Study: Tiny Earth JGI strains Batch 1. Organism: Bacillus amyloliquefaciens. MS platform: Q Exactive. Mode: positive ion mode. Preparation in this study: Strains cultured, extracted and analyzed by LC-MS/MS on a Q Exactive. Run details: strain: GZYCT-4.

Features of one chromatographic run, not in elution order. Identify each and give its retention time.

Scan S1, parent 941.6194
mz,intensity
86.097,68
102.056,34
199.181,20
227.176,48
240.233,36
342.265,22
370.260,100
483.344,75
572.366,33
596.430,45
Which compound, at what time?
C47H85N6O13+; most likely C47H84N6O13 as [M+H]+. No structure assigned. Estimated probability 0.90. Retention 17.0 min.
Assigned peaks: 86.097 C5H12N+; 102.056 C4H8NO2+; 199.181 C11H23N2O+; 227.176 C12H23N2O2+; 240.233 C15H30NO+; 342.265 C19H36NO4+; 370.260 C20H36NO5+; 483.344 C26H47N2O6+; 596.430 C32H58N3O7+

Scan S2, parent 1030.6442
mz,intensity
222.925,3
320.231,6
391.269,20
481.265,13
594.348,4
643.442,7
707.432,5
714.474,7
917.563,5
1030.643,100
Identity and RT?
Formula only (level 4): C51H89N7O13, [M+Na]+. Retention 18.8 min.
Assigned peaks: 320.231 C13H30N5O4+; 1030.643 C51H89N7NaO13+ (precursor)

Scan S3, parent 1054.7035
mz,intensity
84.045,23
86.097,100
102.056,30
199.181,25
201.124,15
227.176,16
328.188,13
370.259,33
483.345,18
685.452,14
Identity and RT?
Composition C53H96N7O14+; not identified further. Class: Carboxylic acids and derivatives. Estimated probability 0.95. Retention 20.9 min.
Assigned peaks: 84.045 C4H6NO+; 86.097 C5H12N+; 102.056 C4H8NO2+; 199.181 C11H23N2O+; 201.124 C9H17N2O3+; 227.176 C12H23N2O2+; 328.188 C15H26N3O5+; 370.259 C20H36NO5+

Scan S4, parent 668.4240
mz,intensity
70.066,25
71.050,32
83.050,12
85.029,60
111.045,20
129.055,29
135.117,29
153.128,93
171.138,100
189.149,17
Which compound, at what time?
Composition C32H62NO13+; not identified further. Estimated probability 1.00. Retention 21.3 min.
Assigned peaks: 71.050 C4H7O+; 83.050 C5H7O+; 85.029 C4H5O2+; 111.045 C6H7O2+; 129.055 C6H9O3+; 135.117 C10H15+; 153.128 C10H17O+; 171.138 C10H19O2+; 189.149 C10H21O3+

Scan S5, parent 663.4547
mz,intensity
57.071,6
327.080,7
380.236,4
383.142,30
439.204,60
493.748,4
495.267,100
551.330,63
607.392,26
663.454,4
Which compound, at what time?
Neutral formula C42H63O4P ([M+H]+); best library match Tris(2,4-di-tert-butylphenyl)phosphate, SMILES CC(C)(C)c1ccc(OP(=O)(Oc2ccc(C(C)(C)C)cc2C(C)(C)C)Oc2ccc(C(C)(C)C)cc2C(C)(C)C)c(C(C)(C)C)c1. (Organic phosphoric acids and derivatives). Retention 17.6 min.
Assigned peaks: 383.142 C22H24O4P+; 439.204 C26H32O4P+; 495.267 C30H40O4P+; 551.330 C34H48O4P+; 607.392 C38H56O4P+ (loss of C4H8); 663.454 C42H64O4P+ (precursor)

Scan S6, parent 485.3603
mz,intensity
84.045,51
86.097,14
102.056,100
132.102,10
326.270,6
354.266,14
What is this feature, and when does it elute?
C26H49N2O6+; most likely C26H48N2O6 as [M+H]+. No structure assigned. Class: Carboxylic acids and derivatives. Estimated probability 0.99. Retention 16.8 min.
Assigned peaks: 84.045 C4H6NO+; 86.097 C5H12N+; 102.056 C4H8NO2+; 132.102 C6H14NO2+; 326.270 C19H36NO3+; 354.266 C20H36NO4+

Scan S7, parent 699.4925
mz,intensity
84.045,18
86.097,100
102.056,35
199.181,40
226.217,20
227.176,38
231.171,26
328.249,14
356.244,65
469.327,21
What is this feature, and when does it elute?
C36H67N4O9+; most likely C36H66N4O9 as [M+H]+. No structure assigned. Class: Carboxylic acids and derivatives. Estimated probability 0.99. Retention 16.6 min.
Structure candidates for C36H66N4O9 [M+H]+, most likely first: CCC(C)CCCCCCCC(O)CC(=O)NC(CCC(=O)O)C(=O)NC(CC(C)C)C(=O)NC(CC(C)C)C(=O)NC(C(=O)O)C(C)C (in silico) (10%); CCCCCCCCCCCC(O)CC(=O)NC(CCC(=O)O)C(=O)NC(CC(C)C)C(=O)NC(CC(C)C)C(=O)NC(C(=O)O)C(C)C (in silico) (7%); none of these (83%)
Assigned peaks: 84.045 C4H6NO+; 86.097 C5H12N+; 102.056 C4H8NO2+; 199.181 C11H23N2O+; 226.217 C14H28NO+; 227.176 C12H23N2O2+; 231.171 C11H23N2O3+; 328.249 C18H34NO4+; 356.244 C19H34NO5+

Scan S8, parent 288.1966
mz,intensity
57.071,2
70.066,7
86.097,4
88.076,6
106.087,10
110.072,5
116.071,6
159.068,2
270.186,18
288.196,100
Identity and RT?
Composition C18H26NO2+; not identified further. Estimated probability 0.99. Retention 21.3 min.
Assigned peaks: 57.071 C4H9+; 70.066 C4H8N+; 86.097 C5H12N+; 88.076 C4H10NO+; 106.087 C4H12NO2+; 116.071 C5H10NO2+; 270.186 C18H24NO+ (loss of H2O); 288.196 C18H26NO2+ (precursor)

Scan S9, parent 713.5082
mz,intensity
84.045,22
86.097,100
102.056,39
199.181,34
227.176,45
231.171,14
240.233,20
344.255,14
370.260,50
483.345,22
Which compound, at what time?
C37H69N4O9+; most likely C37H68N4O9 as [M+H]+. No structure assigned. Class: Carboxylic acids and derivatives. Estimated probability 0.99. Retention 16.8 min.
Structure candidates for C37H68N4O9 [M+H]+, most likely first: Gageotetrin C, CCC(C)CC(C)CCCCC(O)CC(=O)NC(CCC(=O)O)C(=O)NC(CC(C)C)C(=O)NC(CC(C)C)C(=O)NC(CC(C)C)C(=O)O (6%); CCC(C)CC(C)CCCCCC(O)CC(=O)NC(CCC(=O)O)C(=O)NC(CC(C)C)C(=O)NC(CC(C)C)C(=O)NC(C(=O)O)C(C)C (in silico) (4%); CCC(C)CCCCCCCCC(O)CC(=O)NC(CCC(=O)O)C(=O)NC(CC(C)C)C(=O)NC(CC(C)C)C(=O)NC(C(=O)O)C(C)C (in silico) (3%); none of these (87%)
Assigned peaks: 84.045 C4H6NO+; 86.097 C5H12N+; 102.056 C4H8NO2+; 199.181 C11H23N2O+; 227.176 C12H23N2O2+; 231.171 C11H23N2O3+; 240.233 C15H30NO+; 344.255 C17H34N3O4+; 370.260 C20H36NO5+; 483.345 C26H47N2O6+

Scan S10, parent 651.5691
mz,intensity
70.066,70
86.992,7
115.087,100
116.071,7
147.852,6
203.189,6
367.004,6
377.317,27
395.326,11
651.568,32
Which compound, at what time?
C39H75N2O5+; most likely C39H74N2O5 as [M+H]+. No structure assigned. Class: Carboxylic acids and derivatives. Estimated probability 0.95. Retention 16.6 min.
Structure candidates for C39H74N2O5 [M+H]+, most likely first: CCCCCCCCC=CCCCCCCCC(=O)OC(CCCCCCCCCCCCC)CC(=O)NC(CCCN)C(=O)O (in silico) (12%); CCCCCCCCC=CCCCCCCCC(=O)OC(CCCCCCCC)CCCCCCC(=O)NC(CCCN)C(=O)O (8%); CCCCCCC=CCCCCCCCC(=O)OC(CCCCCCCCC)CCCCCCCC(=O)NC(CCCN)C(=O)O (5%); none of these (75%)
Assigned peaks: 70.066 C4H8N+; 115.087 C5H11N2O+; 116.071 C5H10NO2+; 377.317 C23H41N2O2+; 651.568 C39H75N2O5+ (precursor)

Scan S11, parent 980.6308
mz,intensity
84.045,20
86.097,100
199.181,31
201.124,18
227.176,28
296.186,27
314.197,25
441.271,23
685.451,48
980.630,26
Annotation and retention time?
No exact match. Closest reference: Surfactin A, CC(C)CCCCCCCC1CC(=O)NC(CCC(=O)O)C(=O)NC(CC(C)C)C(=O)NC(CC(C)C)C(=O)NC(C(C)C)C(=O)NC(CC(=O)O)C(=O)NC(CC(C)C)C(=O)NC(CC(C)C)C(=O)O1 ([M+H]+ 1008.6591), shifted by -28.0313 (-C2H4). Formula C49H85N7O13, [M+H]+. The scaffold is a hypothesis. Retention 16.7 min.
Assigned peaks: 84.045 C4H6NO+; 86.097 C5H12N+; 199.181 C11H23N2O+; 201.124 C9H17N2O3+; 227.176 C12H23N2O2+; 296.186 C14H24N4O3+•; 441.271 C20H41O10+; 980.630 C49H86N7O13+ (precursor)

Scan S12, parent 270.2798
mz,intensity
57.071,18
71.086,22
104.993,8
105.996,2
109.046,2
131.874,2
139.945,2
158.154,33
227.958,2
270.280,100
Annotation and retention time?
C17H36NO+; most likely C17H35NO as [M+H]+. No structure assigned. Estimated probability 0.95. Retention 16.6 min.
Structure candidates for C17H35NO [M+H]+, most likely first: N,N-bis(2-ethylhexyl)formamide, CCCCC(CC)CN(C=O)CC(CC)CCCC (28%); N,N-dioctylformamide, CCCCCCCCN(C=O)CCCCCCCC (6%); N-octylnonanamide, CCCCCCCCNC(=O)CCCCCCCC (4%); none of these (62%)
Assigned peaks: 57.071 C4H9+; 71.086 C5H11+; 158.154 C9H20NO+; 270.280 C17H36NO+ (precursor)

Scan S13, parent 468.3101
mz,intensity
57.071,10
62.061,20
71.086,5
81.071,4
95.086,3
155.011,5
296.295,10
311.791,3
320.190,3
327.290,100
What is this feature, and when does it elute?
Fragments are those of a lysophosphatidylethanolamine. Mass fits LPE 17:0, C22H46NO7P, as [M+H]+. The spectrum gives chain length, not branching or attachment site. Retention 16.7 min.
Assigned peaks: 57.071 C4H9+; 62.061 C2H8NO+; 71.086 C5H11+; 155.011 C3H8O5P+; 296.295 C19H38NO+; 327.290 C20H39O3+

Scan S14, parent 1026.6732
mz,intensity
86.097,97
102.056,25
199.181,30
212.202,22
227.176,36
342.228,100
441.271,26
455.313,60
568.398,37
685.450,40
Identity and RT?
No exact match. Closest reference: Surfactin A, CC(C)CCCCCCCC1CC(=O)NC(CCC(=O)O)C(=O)NC(CC(C)C)C(=O)NC(CC(C)C)C(=O)NC(C(C)C)C(=O)NC(CC(=O)O)C(=O)NC(CC(C)C)C(=O)NC(CC(C)C)C(=O)O1 ([M+H]+ 1008.6591), shifted by +18.0106 (+H2O). That gives C51H92N7O14+. Treat the relationship as a lead only. Retention 16.8 min.
Assigned peaks: 86.097 C5H12N+; 102.056 C4H8NO2+; 199.181 C11H23N2O+; 212.202 C13H26NO+; 227.176 C12H23N2O2+; 342.228 C18H32NO5+; 455.313 C24H43N2O6+

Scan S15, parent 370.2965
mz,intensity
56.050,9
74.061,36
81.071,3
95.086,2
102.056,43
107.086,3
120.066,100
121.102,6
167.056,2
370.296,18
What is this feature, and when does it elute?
FA 17:1 amide of threonine, C21H39NO4, [M+H]+ (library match). Belongs to N-acyl amide. Retention 16.8 min.
Assigned peaks: 56.050 C3H6N+; 74.061 C3H8NO+; 81.071 C6H9+; 95.086 C7H11+; 102.056 C4H8NO2+; 107.086 C8H11+; 120.066 C4H10NO3+; 121.102 C9H13+; 370.296 C21H40NO4+ (precursor)

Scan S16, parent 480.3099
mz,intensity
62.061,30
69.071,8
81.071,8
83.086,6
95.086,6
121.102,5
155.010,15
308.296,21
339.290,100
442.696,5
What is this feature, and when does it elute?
LPE 18:1, C23H46NO7P, [M+H]+; lysophosphatidylethanolamine by its class-specific fragments. Retention 16.6 min.
Assigned peaks: 62.061 C2H8NO+; 69.071 C5H9+; 81.071 C6H9+; 83.086 C6H11+; 95.086 C7H11+; 121.102 C9H13+; 155.010 C3H8O5P+; 308.296 C20H38NO+; 339.290 C21H39O3+

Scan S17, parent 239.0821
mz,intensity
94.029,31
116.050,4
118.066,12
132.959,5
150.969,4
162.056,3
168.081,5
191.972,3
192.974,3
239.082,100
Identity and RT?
C14H11N2O2+; most likely C14H10N2O2 as [M+H]+. No structure assigned. Estimated probability 0.91. Retention 21.3 min.
Structure candidates for C14H10N2O2 [M+H]+, most likely first: 3-benzylpyrrolo[1,2-a]pyrazine-1,4-dione, O=C1N=C(Cc2ccccc2)C(=O)n2cccc21 (16%); none of these (84%)
Assigned peaks: 94.029 C5H4NO+; 116.050 C8H6N+; 118.066 C8H8N+; 162.056 C9H8NO2+ (loss of C5H3N); 168.081 C12H10N+ (loss of C2HNO2); 239.082 C14H11N2O2+ (precursor)

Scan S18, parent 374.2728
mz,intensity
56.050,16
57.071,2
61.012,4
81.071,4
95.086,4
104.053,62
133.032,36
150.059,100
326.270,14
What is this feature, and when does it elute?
C20H40NO3S+; most likely C20H39NO3S as [M+H]+. No structure assigned. Class: Carboxylic acids and derivatives. Estimated probability 0.97. Retention 16.8 min.
Assigned peaks: 56.050 C3H6N+; 61.012 C2H5S+; 104.053 C4H10NS+; 133.032 C5H9O2S+; 150.059 C5H12NO2S+; 326.270 C19H36NO3+ (loss of CH4S)

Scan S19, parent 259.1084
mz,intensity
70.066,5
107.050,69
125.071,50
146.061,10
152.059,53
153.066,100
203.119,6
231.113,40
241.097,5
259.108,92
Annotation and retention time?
C14H15N2O3+; most likely C14H14N2O3 as [M+H]+. No structure assigned. Class: Carboxylic acids and derivatives. Estimated probability 0.96. Retention 21.7 min.
Structure candidates for C14H14N2O3 [M+H]+, most likely first: O=C1NC(Cc2ccc(O)cc2)C(=O)N2CCC=C12 (57%); none of these (43%)
Assigned peaks: 70.066 C4H8N+; 107.050 C7H7O+; 125.071 C6H9N2O+; 146.061 C9H8NO+; 152.059 C7H8N2O2+•; 153.066 C7H9N2O2+; 203.119 C12H15N2O+ (loss of C2O2); 231.113 C13H15N2O2+ (loss of CO); 241.097 C14H13N2O2+ (loss of H2O); 259.108 C14H15N2O3+ (precursor)

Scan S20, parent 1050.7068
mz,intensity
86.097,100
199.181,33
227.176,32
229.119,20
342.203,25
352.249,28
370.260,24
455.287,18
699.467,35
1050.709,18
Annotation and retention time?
C54H96N7O13+; most likely C54H95N7O13 as [M+H]+. No structure assigned. Class: Peptidomimetics. Estimated probability 0.96. Retention 17.6 min.
Structure candidates for C54H95N7O13 [M+H]+, most likely first: CC(C)CCCCCCCCCC1CC(=O)NC(CCC(=O)O)C(=O)NC(CC(C)C)C(=O)NC(CC(C)C)C(=O)NC(CC(C)C)C(=O)NC(CC(=O)O)C(=O)NC(CC(C)C)C(=O)NC(CC(C)C)C(=O)O1 (in silico) (19%); [Ile4,7]Surfactin, CCCCCCCCCCCCC1CC(=O)NC(CCC(=O)O)C(=O)NC(CC(C)C)C(=O)NC(CC(C)C)C(=O)NC(C(C)CC)C(=O)NC(CC(=O)O)C(=O)NC(CC(C)C)C(=O)NC(C(C)CC)C(=O)O1 (3%); none of these (78%)
Assigned peaks: 86.097 C5H12N+; 199.181 C11H23N2O+; 227.176 C12H23N2O2+; 229.119 C10H17N2O4+; 342.203 C16H28N3O5+; 352.249 C20H34NO4+; 370.260 C20H36NO5+; 1050.709 C54H96N7O13+ (precursor)

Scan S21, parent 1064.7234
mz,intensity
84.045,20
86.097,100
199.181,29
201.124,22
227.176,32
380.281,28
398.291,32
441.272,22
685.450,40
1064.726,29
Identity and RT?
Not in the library, but it fragments like Surfactin A (CC(C)CCCCCCCC1CC(=O)NC(CCC(=O)O)C(=O)NC(CC(C)C)C(=O)NC(CC(C)C)C(=O)NC(C(C)C)C(=O)NC(CC(=O)O)C(=O)NC(CC(C)C)C(=O)NC(CC(C)C)C(=O)O1) offset by +56.0626 = +C4H8. Likely C55H97N7O13, observed as [M+H]+. The formula is firmer than the structure. Retention 18.1 min.
Assigned peaks: 84.045 C4H6NO+; 86.097 C5H12N+; 199.181 C11H23N2O+; 201.124 C9H17N2O3+; 227.176 C12H23N2O2+; 380.281 C22H38NO4+; 1064.726 C55H98N7O13+ (precursor)

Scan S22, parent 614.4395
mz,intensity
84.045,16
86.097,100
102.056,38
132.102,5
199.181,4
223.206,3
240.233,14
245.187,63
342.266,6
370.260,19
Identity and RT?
C32H60N3O8+; most likely C32H59N3O8 as [M+H]+. No structure assigned. Estimated probability 0.99. Retention 16.6 min.
Assigned peaks: 84.045 C4H6NO+; 86.097 C5H12N+; 102.056 C4H8NO2+; 132.102 C6H14NO2+; 199.181 C11H23N2O+; 240.233 C15H30NO+; 245.187 C12H25N2O3+; 342.266 C19H36NO4+; 370.260 C20H36NO5+

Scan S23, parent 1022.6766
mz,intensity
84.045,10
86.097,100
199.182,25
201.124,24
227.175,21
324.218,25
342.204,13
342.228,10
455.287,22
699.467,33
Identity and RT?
C52H92N7O13+; most likely C52H91N7O13 as [M+H]+. No structure assigned. Class: Peptidomimetics. Estimated probability 0.93. Retention 17.2 min.
Assigned peaks: 84.045 C4H6NO+; 86.097 C5H12N+; 199.182 C11H23N2O+; 201.124 C9H17N2O3+; 227.175 C12H23N2O2+; 324.218 C18H30NO4+; 342.204 C16H28N3O5+
